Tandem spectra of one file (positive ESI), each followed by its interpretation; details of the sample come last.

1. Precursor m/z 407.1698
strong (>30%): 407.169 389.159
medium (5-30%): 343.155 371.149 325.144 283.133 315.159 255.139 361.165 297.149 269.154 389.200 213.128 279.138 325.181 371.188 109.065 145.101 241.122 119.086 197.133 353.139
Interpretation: Assigned ions: 389.159 C21H25O7+, 371.149 C21H23O6+, 343.155 C20H23O5+, 325.144 C20H21O4+. C21H27O8+; most likely C21H26O8 as [M+H]+. No structure assigned. It comes off at 5.5 min.

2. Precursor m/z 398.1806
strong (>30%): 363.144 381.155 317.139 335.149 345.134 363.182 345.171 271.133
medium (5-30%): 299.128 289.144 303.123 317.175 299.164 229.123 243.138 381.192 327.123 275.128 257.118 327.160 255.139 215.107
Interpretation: Fragments: 381.155 C19H25O8+, 363.144 C19H23O7+, 345.134 C19H21O6+, 335.149 C18H23O6+, 317.139 C18H21O5+, 271.133 C17H19O3+. C19H28NO8+; most likely C19H24O8 as [M+NH4]+. No structure assigned. It comes off at 5.5 min.

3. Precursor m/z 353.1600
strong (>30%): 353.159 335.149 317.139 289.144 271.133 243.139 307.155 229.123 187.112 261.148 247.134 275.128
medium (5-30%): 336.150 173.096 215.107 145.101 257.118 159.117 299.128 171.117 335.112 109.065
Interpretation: C18H25O7+; most likely C18H24O7 as [M+H]+. No structure assigned. It comes off at 5.5 min.

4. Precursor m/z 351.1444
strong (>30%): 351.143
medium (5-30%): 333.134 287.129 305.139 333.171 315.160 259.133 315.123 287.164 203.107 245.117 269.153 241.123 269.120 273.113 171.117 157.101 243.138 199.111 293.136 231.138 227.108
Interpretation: The ion is C18H23O7+. It comes off at 5.5 min.

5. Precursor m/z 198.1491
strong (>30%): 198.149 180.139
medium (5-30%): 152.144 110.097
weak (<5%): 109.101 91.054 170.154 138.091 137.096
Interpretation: Main product ions: 180.139 C11H18NO+, 152.144 C10H18N+, 110.097 C7H12N+. The ion is C11H20NO2+. It comes off at 5.5 min.

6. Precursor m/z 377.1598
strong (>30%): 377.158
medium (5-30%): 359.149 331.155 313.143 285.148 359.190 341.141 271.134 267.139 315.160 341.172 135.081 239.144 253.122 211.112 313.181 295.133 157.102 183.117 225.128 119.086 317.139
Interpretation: Main product ions: 359.149 C20H23O6+, 331.155 C19H23O5+, 313.143 C19H21O4+, 285.148 C18H21O3+. The ion is C20H25O7+. It comes off at 5.5 min.

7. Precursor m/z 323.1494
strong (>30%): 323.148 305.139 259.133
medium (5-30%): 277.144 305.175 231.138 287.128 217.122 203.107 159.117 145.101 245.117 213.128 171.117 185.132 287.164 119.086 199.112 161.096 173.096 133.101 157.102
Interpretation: Peaks explained: 305.139 C17H21O5+, 287.128 C17H19O4+, 277.144 C16H21O4+, 259.133 C16H19O3+, 231.138 C15H19O2+, 217.122 C14H17O2+. The ion is C17H23O6+. It comes off at 5.6 min.

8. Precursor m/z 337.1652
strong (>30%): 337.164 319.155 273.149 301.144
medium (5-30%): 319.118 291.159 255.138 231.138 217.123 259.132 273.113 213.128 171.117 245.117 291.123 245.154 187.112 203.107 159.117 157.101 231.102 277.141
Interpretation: Assigned ions: 319.155 C18H23O5+, 301.144 C18H21O4+, 291.159 C17H23O4+, 273.149 C17H21O3+, 255.138 C17H19O2+, 231.138 C15H19O2+. The ion is C18H25O6+. It comes off at 5.6 min.

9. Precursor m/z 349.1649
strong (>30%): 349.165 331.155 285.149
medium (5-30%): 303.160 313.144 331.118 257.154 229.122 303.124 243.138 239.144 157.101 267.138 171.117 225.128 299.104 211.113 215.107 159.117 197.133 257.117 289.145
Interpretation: Fragment formulas: 331.155 C19H23O5+, 285.149 C18H21O3+. The ion is C19H25O6+. It comes off at 5.6 min.

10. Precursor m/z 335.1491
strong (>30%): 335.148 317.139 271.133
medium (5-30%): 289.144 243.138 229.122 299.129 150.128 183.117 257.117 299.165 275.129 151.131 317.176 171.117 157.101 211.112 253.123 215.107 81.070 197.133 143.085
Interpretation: Fragment formulas: 317.139 C18H21O5+, 299.129 C18H19O4+, 289.144 C17H21O4+, 271.133 C17H19O3+, 243.138 C16H19O2+, 229.122 C15H17O2+. The ion is C18H23O6+. It comes off at 5.6 min.

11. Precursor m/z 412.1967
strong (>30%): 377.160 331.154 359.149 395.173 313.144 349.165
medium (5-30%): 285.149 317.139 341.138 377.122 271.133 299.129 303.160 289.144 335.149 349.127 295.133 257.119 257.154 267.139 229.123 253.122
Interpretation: Peaks explained: 377.160 C20H25O7+, 359.149 C20H23O6+, 349.165 C19H25O6+, 331.154 C19H23O5+, 313.144 C19H21O4+, 285.149 C18H21O3+. C20H30NO8+; most likely C20H26O8 as [M+NH4]+. No structure assigned. It comes off at 5.6 min.

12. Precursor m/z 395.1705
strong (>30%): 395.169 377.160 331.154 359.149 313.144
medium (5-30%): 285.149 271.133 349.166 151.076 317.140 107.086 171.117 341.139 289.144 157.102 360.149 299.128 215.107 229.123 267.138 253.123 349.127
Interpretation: Fragments: 377.160 C20H25O7+, 359.149 C20H23O6+, 331.154 C19H23O5+, 313.144 C19H21O4+. The ion is C20H27O8+. It comes off at 5.6 min.

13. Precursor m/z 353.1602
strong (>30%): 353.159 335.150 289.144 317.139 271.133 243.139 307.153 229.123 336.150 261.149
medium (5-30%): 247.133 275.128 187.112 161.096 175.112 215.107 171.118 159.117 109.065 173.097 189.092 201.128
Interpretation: Fragment formulas: 335.150 C18H23O6+, 317.139 C18H21O5+, 307.153 C17H23O5+, 289.144 C17H21O4+, 271.133 C17H19O3+, 243.139 C16H19O2+. C18H25O7+; most likely C18H24O7 as [M+H]+. No structure assigned. It comes off at 5.6 min.

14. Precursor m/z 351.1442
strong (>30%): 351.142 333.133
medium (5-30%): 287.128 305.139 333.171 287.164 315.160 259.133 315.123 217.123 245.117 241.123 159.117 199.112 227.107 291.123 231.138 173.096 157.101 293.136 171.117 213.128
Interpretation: Assigned ions: 333.133 C18H21O6+, 305.139 C17H21O5+, 287.128 C17H19O4+, 259.133 C16H19O3+. The ion is C18H23O7+. It comes off at 5.6 min.

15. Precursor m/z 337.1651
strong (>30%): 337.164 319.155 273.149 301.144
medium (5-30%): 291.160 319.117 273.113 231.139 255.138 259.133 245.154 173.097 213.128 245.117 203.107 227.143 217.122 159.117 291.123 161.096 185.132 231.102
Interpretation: C18H25O6+; most likely C18H24O6 as [M+H]+. No structure assigned. It comes off at 5.7 min.

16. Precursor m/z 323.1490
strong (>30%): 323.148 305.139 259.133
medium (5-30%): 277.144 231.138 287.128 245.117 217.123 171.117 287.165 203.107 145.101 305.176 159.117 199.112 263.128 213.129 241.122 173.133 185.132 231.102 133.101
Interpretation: Assigned ions: 305.139 C17H21O5+, 277.144 C16H21O4+, 259.133 C16H19O3+, 231.138 C15H19O2+. C17H23O6+; most likely C17H22O6 as [M+H]+. No structure assigned. It comes off at 5.7 min.

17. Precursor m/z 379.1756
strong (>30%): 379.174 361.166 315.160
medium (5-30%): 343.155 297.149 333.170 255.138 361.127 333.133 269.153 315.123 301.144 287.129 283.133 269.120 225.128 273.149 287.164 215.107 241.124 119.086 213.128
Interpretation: Assigned ions: 361.166 C20H25O6+, 315.160 C19H23O4+. C20H27O7+; most likely C20H26O7 as [M+H]+. No structure assigned. It comes off at 5.7 min.

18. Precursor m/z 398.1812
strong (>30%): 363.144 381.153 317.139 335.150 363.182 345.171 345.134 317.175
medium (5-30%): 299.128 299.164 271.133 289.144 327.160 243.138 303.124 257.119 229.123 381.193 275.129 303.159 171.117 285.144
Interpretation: Fragments: 363.144 C19H23O7+, 345.134 C19H21O6+, 335.150 C18H23O6+, 317.139 C18H21O5+. C19H28NO8+; most likely C19H24O8 as [M+NH4]+. No structure assigned. It comes off at 5.7 min.

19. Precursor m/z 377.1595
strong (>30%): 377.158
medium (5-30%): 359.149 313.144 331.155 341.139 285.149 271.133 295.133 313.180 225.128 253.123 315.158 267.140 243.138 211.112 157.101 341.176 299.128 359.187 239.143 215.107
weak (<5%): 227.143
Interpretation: Peaks explained: 359.149 C20H23O6+, 331.155 C19H23O5+, 313.144 C19H21O4+. The ion is C20H25O7+. It comes off at 5.7 min.

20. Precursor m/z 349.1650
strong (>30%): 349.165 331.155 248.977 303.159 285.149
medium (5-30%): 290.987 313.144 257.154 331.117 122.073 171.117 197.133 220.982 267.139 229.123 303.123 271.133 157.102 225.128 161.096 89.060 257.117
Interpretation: Peaks explained: 331.155 C19H23O5+, 313.144 C19H21O4+, 303.159 C18H23O4+, 285.149 C18H21O3+. C19H25O6+; most likely C19H24O6 as [M+H]+. No structure assigned. It comes off at 5.7 min.

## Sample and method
Source given for the study: environmental samples
Mass spectrometer: Q Exactive
Sample: setting: dark incubation experiment; material: seawater dissolved organic matter extract; time: initial; extract: PPL solid-phase extraction, methanol eluate
Study: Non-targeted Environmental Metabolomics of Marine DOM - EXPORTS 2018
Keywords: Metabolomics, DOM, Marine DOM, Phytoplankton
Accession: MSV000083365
